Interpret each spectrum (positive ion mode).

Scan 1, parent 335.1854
119.086 29 C9H11+
133.101 26 C10H13+
173.096 25 C12H13O+
215.107 24 C14H15O2+
229.123 28 C15H17O2+
233.117 33 C14H17O3+
243.138 35 C16H19O2+ (C3H8O3 lost)
257.154 37 C17H21O2+ (C2H6O3 lost)
271.170 33 C18H23O2+ (CH2O2 + H2O lost)
275.128 25 C16H19O4+ (C3H8O lost)
299.164 25 C19H23O3+ (2 H2O lost)
317.138 27
317.175 47 C19H25O4+ (H2O lost)
335.185 100 C19H27O5+ precursor
Interpretation: Composition C19H27O5+; not identified further. Eluted at 479 s.

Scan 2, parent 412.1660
91.054 4 C7H7+ benzyl/tropylium
107.049 43 C7H7O+ hydroxybenzyl
173.071 2
200.082 16 C11H10N3O+
261.103 7 C17H13N2O+
278.129 80 C17H16N3O+
288.113 10 C18H14N3O+
317.175 2
345.171 2
363.142 2
377.200 2
394.153 3
395.166 2
412.166 100 C25H22N3O3+ precursor
Interpretation: [M+H]+, C25H21N3O3, O=C(Cc1ccc(O)cc1)Nc1ncc(-c2ccc(O)cc2)nc1Cc1ccccc1, Coelenteramide [level 2] Stereochemistry is not determined. Eluted at 481 s.

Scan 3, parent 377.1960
157.102 20 C12H13+
171.117 25 C13H15+
225.128 21 C16H17O+
271.134 19 C17H19O3+
271.169 22 C18H23O2+
281.154 22 C19H21O2+ (C2H8O4 lost)
285.149 19 C18H21O3+ (C3H8O3 lost)
299.165 36 C19H23O3+ (C2H6O3 lost)
317.175 20 C19H25O4+ (C2H4O2 lost)
327.160 22 C20H23O4+ (CH6O2 lost)
331.191 19 C20H27O4+ (CH2O2 lost)
341.176 22 C21H25O4+ (2 H2O lost)
359.186 36 C21H27O5+ (H2O lost)
377.196 100 C21H29O6+ precursor
Interpretation: C21H29O6+; most likely C21H28O6 as [M+H]+. No structure assigned. Eluted at 481 s.

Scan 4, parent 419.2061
81.070 10 C6H9+
93.070 12 C7H9+
95.086 10 C7H11+
105.070 15 C8H9+
107.085 13 C8H11+
119.086 12 C9H11+
145.102 12
157.101 12 C12H13+
161.096 12 C11H13O+
171.117 11 C13H15+
341.176 12 C21H25O4+ (C2H6O3 lost)
369.171 10 C22H25O5+ (CH6O2 lost)
401.197 14 C23H29O6+ (H2O lost)
419.206 100 C23H31O7+ precursor
Interpretation: Ion formula probably C23H31O7+. Eluted at 482 s.

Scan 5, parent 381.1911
107.086 56 C8H11+
133.102 57 C10H13+
145.101 50
173.097 48 C12H13O+
229.123 59 C15H17O2+
243.138 58 C16H19O2+
257.154 51 C17H21O2+
271.134 81 C17H19O3+
285.149 70 C18H21O3+ (C2H8O4 lost)
289.144 60 C17H21O4+ (C3H8O3 lost)
303.160 77 C18H23O4+ (C2H6O3 lost)
331.154 61 C19H23O5+ (CH6O2 lost)
363.181 55 C20H27O6+ (H2O lost)
381.190 100 C20H29O7+ precursor
Interpretation: C20H29O7+; most likely C20H28O7 as [M+H]+. No structure assigned. Eluted at 482 s.

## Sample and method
Source given for the study: environmental samples
MS platform: Q Exactive
Extract: solid phase extraction (PPL), methanol
Setting: Station M
Method: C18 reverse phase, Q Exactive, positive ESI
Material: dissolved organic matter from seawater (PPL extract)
Data set: Lab ETNP 2017 and 2018
Accession: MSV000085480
